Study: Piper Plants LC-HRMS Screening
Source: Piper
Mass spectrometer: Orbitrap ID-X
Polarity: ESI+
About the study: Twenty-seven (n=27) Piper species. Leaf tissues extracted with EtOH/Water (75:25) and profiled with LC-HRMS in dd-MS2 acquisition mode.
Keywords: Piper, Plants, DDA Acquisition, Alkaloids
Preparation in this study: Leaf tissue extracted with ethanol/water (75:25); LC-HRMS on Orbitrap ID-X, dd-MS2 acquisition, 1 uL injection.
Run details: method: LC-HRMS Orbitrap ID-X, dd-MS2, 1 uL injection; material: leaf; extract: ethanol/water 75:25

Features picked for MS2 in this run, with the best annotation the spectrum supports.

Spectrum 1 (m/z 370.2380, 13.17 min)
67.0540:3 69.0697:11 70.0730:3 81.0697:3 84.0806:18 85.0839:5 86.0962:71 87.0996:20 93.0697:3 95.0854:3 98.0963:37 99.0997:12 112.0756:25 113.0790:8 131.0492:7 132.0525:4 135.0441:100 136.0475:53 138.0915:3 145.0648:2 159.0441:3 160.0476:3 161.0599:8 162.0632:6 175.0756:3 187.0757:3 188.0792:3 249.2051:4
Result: C23H32NO3+; most likely C23H31NO3 as [M+H]+. No structure assigned. Confidence 0.95.
Peak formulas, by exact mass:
69.0697 C5H9+
84.0806 C5H10N+
86.0962 C5H12N+
98.0963 C6H12N+
112.0756 C6H10NO+
131.0492 C9H7O+
135.0441 C8H7O2+
161.0599 C10H9O2+
Possible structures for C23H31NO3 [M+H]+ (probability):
O=C(C=CCCCCCCC=Cc1ccc2c(c1)OCO2)N1CCCCC1, p=47%
not listed, p=53%

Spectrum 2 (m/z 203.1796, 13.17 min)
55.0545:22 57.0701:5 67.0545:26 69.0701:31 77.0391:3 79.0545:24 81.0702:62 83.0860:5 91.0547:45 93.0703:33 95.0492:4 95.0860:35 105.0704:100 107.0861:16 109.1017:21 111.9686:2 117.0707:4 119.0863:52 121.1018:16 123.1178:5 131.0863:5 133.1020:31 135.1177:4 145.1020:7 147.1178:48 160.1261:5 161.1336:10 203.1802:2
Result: The ion is C15H23+. Confidence 1.00.
Peak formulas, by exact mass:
55.0545 C4H7+ (C11H16 lost)
57.0701 C4H9+ (C11H14 lost)
67.0545 C5H7+ (C10H16 lost)
69.0701 C5H9+ (C10H14 lost)
79.0545 C6H7+ (C9H16 lost)
81.0702 C6H9+ (C9H14 lost)
83.0860 C6H11+ (C9H12 lost)
91.0547 C7H7+ (C8H16 lost)
93.0703 C7H9+ (C8H14 lost)
95.0860 C7H11+ (C8H12 lost)
105.0704 C8H9+ (C7H14 lost)
107.0861 C8H11+ (C7H12 lost)
109.1017 C8H13+ (C7H10 lost)
119.0863 C9H11+ (C6H12 lost)
121.1018 C9H13+ (C6H10 lost)
131.0863 C10H11+ (C5H12 lost)
133.1020 C10H13+ (C5H10 lost)
145.1020 C11H13+ (C4H10 lost)
203.1802 precursor

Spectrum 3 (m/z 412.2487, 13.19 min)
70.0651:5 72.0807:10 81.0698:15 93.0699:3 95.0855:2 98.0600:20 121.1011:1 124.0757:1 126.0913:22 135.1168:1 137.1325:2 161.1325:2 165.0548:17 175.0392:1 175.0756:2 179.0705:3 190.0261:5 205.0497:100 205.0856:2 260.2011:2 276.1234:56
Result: C25H34NO4+; most likely C25H33NO4 as [M+H]+. No structure assigned. Confidence 0.91.
Peak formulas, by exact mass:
70.0651 C4H8N+
72.0807 C4H10N+
81.0698 C6H9+
98.0600 C5H8NO+
126.0913 C7H12NO+
165.0548 C9H9O3+
205.0497 C11H9O4+
276.1234 C15H18NO4+ (C10H16 lost)

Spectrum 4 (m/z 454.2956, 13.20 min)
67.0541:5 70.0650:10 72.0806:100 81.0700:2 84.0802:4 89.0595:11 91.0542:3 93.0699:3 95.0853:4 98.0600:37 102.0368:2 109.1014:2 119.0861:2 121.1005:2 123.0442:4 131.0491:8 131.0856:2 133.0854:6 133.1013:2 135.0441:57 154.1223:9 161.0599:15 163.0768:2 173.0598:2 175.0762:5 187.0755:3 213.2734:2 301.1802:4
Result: C28H40NO4+; most likely C28H39NO4 as [M+H]+. No structure assigned. Confidence 0.87.
Peak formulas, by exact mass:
67.0541 C5H7+
70.0650 C4H8N+
72.0806 C4H10N+
84.0802 C5H10N+
98.0600 C5H8NO+
131.0491 C9H7O+
135.0441 C8H7O2+
154.1223 C9H16NO+
161.0599 C10H9O2+

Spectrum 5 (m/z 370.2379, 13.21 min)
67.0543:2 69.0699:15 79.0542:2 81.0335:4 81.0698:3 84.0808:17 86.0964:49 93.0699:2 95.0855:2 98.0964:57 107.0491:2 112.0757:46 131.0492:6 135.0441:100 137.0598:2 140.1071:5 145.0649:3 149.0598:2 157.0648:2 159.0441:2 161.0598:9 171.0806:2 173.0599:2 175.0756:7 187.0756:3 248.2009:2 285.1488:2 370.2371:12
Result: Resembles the [M+H]+ spectrum of Piperolein B (O=C(CCCCCCC=Cc1ccc2c(c1)OCO2)N1CCCCC1, m/z 344.2220); the precursor differs by +C2H2. Likely C23H31NO3, observed as [M+H]+. Likely change: C2H2 more (two carbons and a double bond). Treat the relationship as a lead only.
Peak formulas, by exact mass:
67.0543 C5H7+
69.0699 C5H9+
79.0542 C6H7+
84.0808 C5H10N+
86.0964 C5H12N+
93.0699 C7H9+
95.0855 C7H11+
98.0964 C6H12N+
107.0491 C7H7O+
112.0757 C6H10NO+
131.0492 C9H7O+
135.0441 C8H7O2+
140.1071 C8H14NO+
145.0649 C10H9O+
149.0598 C9H9O2+
157.0648 C11H9O+
161.0598 C10H9O2+
171.0806 C12H11O+ (C11H21NO2 lost)
175.0756 C11H11O2+ (C12H21NO lost)
187.0756 C12H11O2+ (C11H21NO lost)
248.2009 C16H26NO+ (C7H6O2 lost)
285.1488 C18H21O3+ (C5H11N lost)
370.2371 precursor

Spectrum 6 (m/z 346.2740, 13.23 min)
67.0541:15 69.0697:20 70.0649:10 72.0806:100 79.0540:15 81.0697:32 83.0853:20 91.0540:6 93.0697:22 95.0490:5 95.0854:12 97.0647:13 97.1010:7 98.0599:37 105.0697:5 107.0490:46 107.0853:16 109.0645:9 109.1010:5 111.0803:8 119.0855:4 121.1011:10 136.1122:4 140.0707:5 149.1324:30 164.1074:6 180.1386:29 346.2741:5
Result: C22H36NO2+; most likely C22H35NO2 as [M+H]+. No structure assigned. Confidence 0.81.
Peak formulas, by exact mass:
67.0541 C5H7+
69.0697 C5H9+
70.0649 C4H8N+
72.0806 C4H10N+
79.0540 C6H7+
81.0697 C6H9+
83.0853 C6H11+
91.0540 C7H7+
93.0697 C7H9+
95.0490 C6H7O+
95.0854 C7H11+
97.0647 C6H9O+
97.1010 C7H13+
98.0599 C5H8NO+
105.0697 C8H9+
107.0490 C7H7O+
107.0853 C8H11+
109.0645 C7H9O+
109.1010 C8H13+
111.0803 C7H11O+
119.0855 C9H11+
121.1011 C9H13+
140.0707 C7H10NO2+
149.1324 C11H17+ (C11H19NO2 lost)
164.1074 C10H14NO+ (C12H22O lost)
180.1386 C11H18NO+ (C11H18O lost)
346.2741 precursor

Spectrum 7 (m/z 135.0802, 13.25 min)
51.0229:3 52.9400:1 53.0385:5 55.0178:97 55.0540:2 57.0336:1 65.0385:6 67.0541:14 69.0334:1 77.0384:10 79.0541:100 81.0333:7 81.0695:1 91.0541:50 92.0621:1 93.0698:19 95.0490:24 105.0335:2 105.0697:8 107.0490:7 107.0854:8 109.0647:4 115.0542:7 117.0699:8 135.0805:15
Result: The ion is C9H11O+. Confidence 0.99.
Peak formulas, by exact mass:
53.0385 C4H5+ (C5H6O lost)
55.0178 C3H3O+ (C6H8 lost)
65.0385 C5H5+ (C4H6O lost)
67.0541 C5H7+ (C4H4O lost)
77.0384 C6H5+ (C3H6O lost)
79.0541 C6H7+ (C3H4O lost)
81.0333 C5H5O+ (C4H6 lost)
91.0541 C7H7+ (C2H4O lost)
93.0698 C7H9+ (C2H2O lost)
95.0490 C6H7O+ (C3H4 lost)
105.0697 C8H9+ (CH2O lost)
107.0490 C7H7O+ (C2H4 lost)
107.0854 C8H11+ (CO lost)
117.0699 C9H9+ (H2O lost)
135.0805 precursor

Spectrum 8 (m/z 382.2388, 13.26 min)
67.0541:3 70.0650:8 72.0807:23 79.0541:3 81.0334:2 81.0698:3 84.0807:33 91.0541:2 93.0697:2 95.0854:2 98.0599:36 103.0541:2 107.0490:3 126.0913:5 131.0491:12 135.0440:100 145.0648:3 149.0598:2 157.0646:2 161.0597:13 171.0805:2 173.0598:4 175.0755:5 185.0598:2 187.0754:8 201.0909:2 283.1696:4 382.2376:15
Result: The ion is C24H32NO3+. Likely class: Benzodioxoles. Confidence 1.00.
Peak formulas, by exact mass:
70.0650 C4H8N+
72.0807 C4H10N+
84.0807 C5H10N+
98.0599 C5H8NO+
126.0913 C7H12NO+
131.0491 C9H7O+
135.0440 C8H7O2+
161.0597 C10H9O2+
173.0598 C11H9O2+
175.0755 C11H11O2+
187.0754 C12H11O2+ (C12H21NO lost)
283.1696 C19H23O2+ (C5H9NO lost)
382.2376 precursor

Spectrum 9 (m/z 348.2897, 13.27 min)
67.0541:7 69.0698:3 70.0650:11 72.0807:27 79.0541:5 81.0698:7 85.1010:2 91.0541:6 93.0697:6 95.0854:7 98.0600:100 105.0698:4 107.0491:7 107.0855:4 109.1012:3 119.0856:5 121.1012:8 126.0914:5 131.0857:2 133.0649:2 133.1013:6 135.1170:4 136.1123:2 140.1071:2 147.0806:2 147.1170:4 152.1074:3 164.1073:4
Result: The ion is C22H38NO2+. Confidence 1.00.
Peak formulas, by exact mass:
67.0541 C5H7+
70.0650 C4H8N+
72.0807 C4H10N+
79.0541 C6H7+
81.0698 C6H9+
91.0541 C7H7+
93.0697 C7H9+
95.0854 C7H11+
98.0600 C5H8NO+
107.0491 C7H7O+
107.0855 C8H11+
119.0856 C9H11+
121.1012 C9H13+
126.0914 C7H12NO+
133.1013 C10H13+
164.1073 C10H14NO+ (C12H24O lost)

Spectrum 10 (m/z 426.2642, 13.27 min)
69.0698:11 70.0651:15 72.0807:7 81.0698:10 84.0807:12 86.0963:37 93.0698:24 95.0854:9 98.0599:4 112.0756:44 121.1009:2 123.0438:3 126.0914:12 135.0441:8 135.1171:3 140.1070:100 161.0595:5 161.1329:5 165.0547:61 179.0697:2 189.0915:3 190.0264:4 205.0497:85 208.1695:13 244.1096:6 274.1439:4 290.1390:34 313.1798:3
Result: C26H36NO4+; most likely C26H35NO4 as [M+H]+. No structure assigned. Confidence 0.72.
Peak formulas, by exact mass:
69.0698 C5H9+
70.0651 C4H8N+
72.0807 C4H10N+
81.0698 C6H9+
84.0807 C5H10N+
86.0963 C5H12N+
93.0698 C7H9+
95.0854 C7H11+
112.0756 C6H10NO+
126.0914 C7H12NO+
135.0441 C8H7O2+
140.1070 C8H14NO+
161.0595 C10H9O2+
161.1329 C12H17+
165.0547 C9H9O3+
205.0497 C11H9O4+
208.1695 C13H22NO+
290.1390 C16H20NO4+ (C10H16 lost)

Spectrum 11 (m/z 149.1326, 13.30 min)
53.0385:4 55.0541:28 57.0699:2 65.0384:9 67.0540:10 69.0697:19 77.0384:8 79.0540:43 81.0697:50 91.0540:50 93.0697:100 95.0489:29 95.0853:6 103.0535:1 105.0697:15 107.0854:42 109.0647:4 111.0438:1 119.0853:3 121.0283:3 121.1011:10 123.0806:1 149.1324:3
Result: The ion is C11H17+. Confidence 1.00.
Peak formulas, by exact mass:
55.0541 C4H7+ (C7H10 lost)
65.0384 C5H5+ (C6H12 lost)
67.0540 C5H7+ (C6H10 lost)
69.0697 C5H9+ (C6H8 lost)
77.0384 C6H5+ (C5H12 lost)
79.0540 C6H7+ (C5H10 lost)
81.0697 C6H9+ (C5H8 lost)
91.0540 C7H7+ (C4H10 lost)
93.0697 C7H9+ (C4H8 lost)
95.0853 C7H11+ (C4H6 lost)
105.0697 C8H9+ (C3H8 lost)
107.0854 C8H11+ (C3H6 lost)
121.1011 C9H13+ (C2H4 lost)
149.1324 precursor

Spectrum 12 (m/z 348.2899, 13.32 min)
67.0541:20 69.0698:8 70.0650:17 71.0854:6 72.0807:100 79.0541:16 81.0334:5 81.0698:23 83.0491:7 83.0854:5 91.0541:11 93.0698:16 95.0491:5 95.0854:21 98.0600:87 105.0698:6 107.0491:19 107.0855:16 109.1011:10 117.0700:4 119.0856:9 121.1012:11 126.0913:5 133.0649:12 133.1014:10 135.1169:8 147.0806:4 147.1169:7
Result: The ion is C22H38NO2+. Confidence 1.00.
Peak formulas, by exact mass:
67.0541 C5H7+
69.0698 C5H9+
70.0650 C4H8N+
71.0854 C5H11+
72.0807 C4H10N+
79.0541 C6H7+
81.0334 C5H5O+
81.0698 C6H9+
83.0491 C5H7O+
83.0854 C6H11+
91.0541 C7H7+
93.0698 C7H9+
95.0491 C6H7O+
95.0854 C7H11+
98.0600 C5H8NO+
105.0698 C8H9+
107.0491 C7H7O+
107.0855 C8H11+
109.1011 C8H13+
117.0700 C9H9+
119.0856 C9H11+
121.1012 C9H13+
126.0913 C7H12NO+
133.0649 C9H9O+
133.1014 C10H13+
135.1169 C10H15+
147.0806 C10H11O+
147.1169 C11H15+

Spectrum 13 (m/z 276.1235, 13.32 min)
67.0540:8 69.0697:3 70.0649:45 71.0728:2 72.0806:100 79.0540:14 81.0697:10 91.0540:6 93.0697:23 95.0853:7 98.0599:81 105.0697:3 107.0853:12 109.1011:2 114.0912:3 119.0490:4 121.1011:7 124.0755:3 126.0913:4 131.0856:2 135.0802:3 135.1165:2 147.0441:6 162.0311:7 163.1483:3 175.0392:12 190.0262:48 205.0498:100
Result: The ion is C15H18NO4+. Likely class: Benzodioxoles. Confidence 1.00.
Peak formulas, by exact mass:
67.0540 C5H7+
70.0649 C4H8N+
72.0806 C4H10N+
79.0540 C6H7+ (C9H11NO4 lost)
81.0697 C6H9+ (C9H9NO4 lost)
91.0540 C7H7+ (C8H11NO4 lost)
93.0697 C7H9+ (C8H9NO4 lost)
95.0853 C7H11+ (C8H7NO4 lost)
98.0599 C5H8NO+ (C10H10O3 lost)
107.0853 C8H11+ (C7H7NO4 lost)
121.1011 C9H13+ (C6H5NO4 lost)
147.0441 C9H7O2+ (C6H11NO2 lost)
175.0392 C10H7O3+ (C5H11NO lost)
190.0262 C10H6O4+•
205.0498 C11H9O4+ (C4H9N lost)

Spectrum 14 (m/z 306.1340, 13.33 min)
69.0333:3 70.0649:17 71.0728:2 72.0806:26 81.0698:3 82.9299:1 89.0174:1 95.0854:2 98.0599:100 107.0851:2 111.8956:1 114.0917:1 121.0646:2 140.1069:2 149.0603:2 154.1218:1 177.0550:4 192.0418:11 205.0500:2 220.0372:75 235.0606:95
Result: The ion is C16H20NO5+. Confidence 1.00.
Peak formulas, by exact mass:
70.0649 C4H8N+
72.0806 C4H10N+
98.0599 C5H8NO+
192.0418 C10H8O4+•
220.0372 C11H8O5+•
235.0606 C12H11O5+ (C4H9N lost)

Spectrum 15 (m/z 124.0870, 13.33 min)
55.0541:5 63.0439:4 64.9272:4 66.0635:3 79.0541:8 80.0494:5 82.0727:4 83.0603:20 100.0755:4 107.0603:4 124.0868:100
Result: The ion is C6H10N3+. Confidence 0.99.
Peak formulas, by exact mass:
55.0541 C4H7+ (C2H3N3 lost)
80.0494 C5H6N+ (CH4N2 lost)
83.0603 C4H7N2+ (C2H3N lost)
107.0603 C6H7N2+ (NH3 lost)
124.0868 precursor

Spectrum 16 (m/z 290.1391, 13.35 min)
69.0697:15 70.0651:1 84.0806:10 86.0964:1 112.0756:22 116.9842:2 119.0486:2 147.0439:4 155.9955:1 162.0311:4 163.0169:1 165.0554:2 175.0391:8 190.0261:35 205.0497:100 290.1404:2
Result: The ion is C16H20NO4+. Confidence 1.00.
Peak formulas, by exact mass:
69.0697 C5H9+
84.0806 C5H10N+
112.0756 C6H10NO+ (C10H10O3 lost)
175.0391 C10H7O3+ (C6H13NO lost)
190.0261 C10H6O4+•
205.0497 C11H9O4+ (C5H11N lost)
290.1404 precursor

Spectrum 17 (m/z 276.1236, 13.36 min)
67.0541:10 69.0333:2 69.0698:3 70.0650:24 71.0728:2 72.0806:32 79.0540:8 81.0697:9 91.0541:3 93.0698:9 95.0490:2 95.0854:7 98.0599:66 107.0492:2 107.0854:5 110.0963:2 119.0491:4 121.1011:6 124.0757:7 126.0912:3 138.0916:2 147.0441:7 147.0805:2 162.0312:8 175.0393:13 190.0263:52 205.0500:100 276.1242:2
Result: The ion is C15H18NO4+. Confidence 1.00.
Peak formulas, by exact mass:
67.0541 C5H7+
70.0650 C4H8N+
72.0806 C4H10N+
79.0540 C6H7+ (C9H11NO4 lost)
81.0697 C6H9+ (C9H9NO4 lost)
93.0698 C7H9+ (C8H9NO4 lost)
95.0854 C7H11+ (C8H7NO4 lost)
98.0599 C5H8NO+ (C10H10O3 lost)
107.0854 C8H11+ (C7H7NO4 lost)
121.1011 C9H13+ (C6H5NO4 lost)
124.0757 C7H10NO+ (C8H8O3 lost)
147.0441 C9H7O2+ (C6H11NO2 lost)
175.0393 C10H7O3+ (C5H11NO lost)
190.0263 C10H6O4+•
205.0500 C11H9O4+ (C4H9N lost)
276.1242 precursor

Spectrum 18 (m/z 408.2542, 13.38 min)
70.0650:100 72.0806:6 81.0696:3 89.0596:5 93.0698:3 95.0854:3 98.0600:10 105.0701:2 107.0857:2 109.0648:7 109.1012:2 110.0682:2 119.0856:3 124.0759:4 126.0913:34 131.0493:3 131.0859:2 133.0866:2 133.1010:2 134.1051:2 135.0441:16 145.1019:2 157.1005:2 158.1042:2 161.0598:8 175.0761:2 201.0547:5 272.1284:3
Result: The ion is C26H34NO3+. This ion alone may not settle the call. Confidence 0.94.
Peak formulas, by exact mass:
70.0650 C4H8N+
72.0806 C4H10N+
98.0600 C5H8NO+
109.0648 C7H9O+
126.0913 C7H12NO+
135.0441 C8H7O2+
161.0598 C10H9O2+
201.0547 C12H9O3+

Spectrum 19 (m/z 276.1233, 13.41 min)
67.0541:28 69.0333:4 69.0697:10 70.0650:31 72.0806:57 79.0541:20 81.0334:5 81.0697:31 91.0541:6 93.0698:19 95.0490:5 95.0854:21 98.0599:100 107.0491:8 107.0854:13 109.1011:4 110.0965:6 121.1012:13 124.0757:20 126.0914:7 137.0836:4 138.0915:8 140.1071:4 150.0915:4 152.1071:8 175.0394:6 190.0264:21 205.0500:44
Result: The ion is C15H18NO4+. Confidence 1.00.
Peak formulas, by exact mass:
67.0541 C5H7+
69.0697 C5H9+
70.0650 C4H8N+
72.0806 C4H10N+
79.0541 C6H7+ (C9H11NO4 lost)
81.0334 C5H5O+ (C10H13NO3 lost)
81.0697 C6H9+ (C9H9NO4 lost)
91.0541 C7H7+ (C8H11NO4 lost)
93.0698 C7H9+ (C8H9NO4 lost)
95.0490 C6H7O+ (C9H11NO3 lost)
95.0854 C7H11+ (C8H7NO4 lost)
98.0599 C5H8NO+ (C10H10O3 lost)
107.0491 C7H7O+ (C8H11NO3 lost)
107.0854 C8H11+ (C7H7NO4 lost)
110.0965 C7H12N+ (C8H6O4 lost)
121.1012 C9H13+ (C6H5NO4 lost)
124.0757 C7H10NO+ (C8H8O3 lost)
126.0914 C7H12NO+ (C8H6O3 lost)
138.0915 C8H12NO+ (C7H6O3 lost)
140.1071 C8H14NO+ (C7H4O3 lost)
150.0915 C9H12NO+ (C6H6O3 lost)
152.1071 C9H14NO+ (C6H4O3 lost)
175.0394 C10H7O3+ (C5H11NO lost)
190.0264 C10H6O4+•
205.0500 C11H9O4+ (C4H9N lost)

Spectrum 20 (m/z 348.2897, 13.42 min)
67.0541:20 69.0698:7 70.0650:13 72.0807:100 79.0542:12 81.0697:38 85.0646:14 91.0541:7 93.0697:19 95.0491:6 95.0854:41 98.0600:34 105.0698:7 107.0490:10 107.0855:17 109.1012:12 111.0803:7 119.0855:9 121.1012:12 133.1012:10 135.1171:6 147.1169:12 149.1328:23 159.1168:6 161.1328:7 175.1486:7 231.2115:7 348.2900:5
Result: The ion is C22H38NO2+. Confidence 1.00.
Peak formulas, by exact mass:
67.0541 C5H7+
69.0698 C5H9+
70.0650 C4H8N+
72.0807 C4H10N+
79.0542 C6H7+
81.0697 C6H9+
85.0646 C5H9O+
91.0541 C7H7+
93.0697 C7H9+
95.0491 C6H7O+
95.0854 C7H11+
98.0600 C5H8NO+
105.0698 C8H9+
107.0490 C7H7O+
107.0855 C8H11+
109.1012 C8H13+
111.0803 C7H11O+
119.0855 C9H11+
121.1012 C9H13+
133.1012 C10H13+
135.1171 C10H15+
147.1169 C11H15+
149.1328 C11H17+ (C11H21NO2 lost)
159.1168 C12H15+ (C10H23NO2 lost)
161.1328 C12H17+ (C10H21NO2 lost)
175.1486 C13H19+ (C9H19NO2 lost)
231.2115 C17H27+ (C5H11NO2 lost)
348.2900 precursor

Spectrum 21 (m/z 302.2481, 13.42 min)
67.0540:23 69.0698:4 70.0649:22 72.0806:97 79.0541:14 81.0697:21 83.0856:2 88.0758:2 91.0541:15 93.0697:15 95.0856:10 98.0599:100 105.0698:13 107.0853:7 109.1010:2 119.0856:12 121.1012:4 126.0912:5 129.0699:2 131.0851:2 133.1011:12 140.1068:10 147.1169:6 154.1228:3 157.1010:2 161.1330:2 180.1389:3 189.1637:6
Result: The ion is C20H32NO+. Confidence 1.00.
Peak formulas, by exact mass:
67.0540 C5H7+
69.0698 C5H9+
70.0649 C4H8N+
72.0806 C4H10N+
79.0541 C6H7+
81.0697 C6H9+
91.0541 C7H7+
93.0697 C7H9+
95.0856 C7H11+
98.0599 C5H8NO+
105.0698 C8H9+ (C12H23NO lost)
107.0853 C8H11+ (C12H21NO lost)
119.0856 C9H11+ (C11H21NO lost)
126.0912 C7H12NO+ (C13H20 lost)
133.1011 C10H13+ (C10H19NO lost)
140.1068 C8H14NO+ (C12H18 lost)
147.1169 C11H15+ (C9H17NO lost)
189.1637 C14H21+ (C6H11NO lost)

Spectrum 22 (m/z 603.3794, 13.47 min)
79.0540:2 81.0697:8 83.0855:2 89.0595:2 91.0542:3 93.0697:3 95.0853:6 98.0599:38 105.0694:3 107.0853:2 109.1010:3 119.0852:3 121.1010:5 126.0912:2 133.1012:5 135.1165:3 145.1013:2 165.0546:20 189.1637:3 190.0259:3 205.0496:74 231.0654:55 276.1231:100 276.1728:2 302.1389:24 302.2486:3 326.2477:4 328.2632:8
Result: The ion is C37H51N2O5+. Confidence 0.91.
Peak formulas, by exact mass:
81.0697 C6H9+
95.0853 C7H11+
98.0599 C5H8NO+
121.1010 C9H13+
133.1012 C10H13+
165.0546 C9H9O3+
205.0496 C11H9O4+
231.0654 C13H11O4+
276.1231 C15H18NO4+
302.1389 C17H20NO4+
328.2632 C22H34NO+
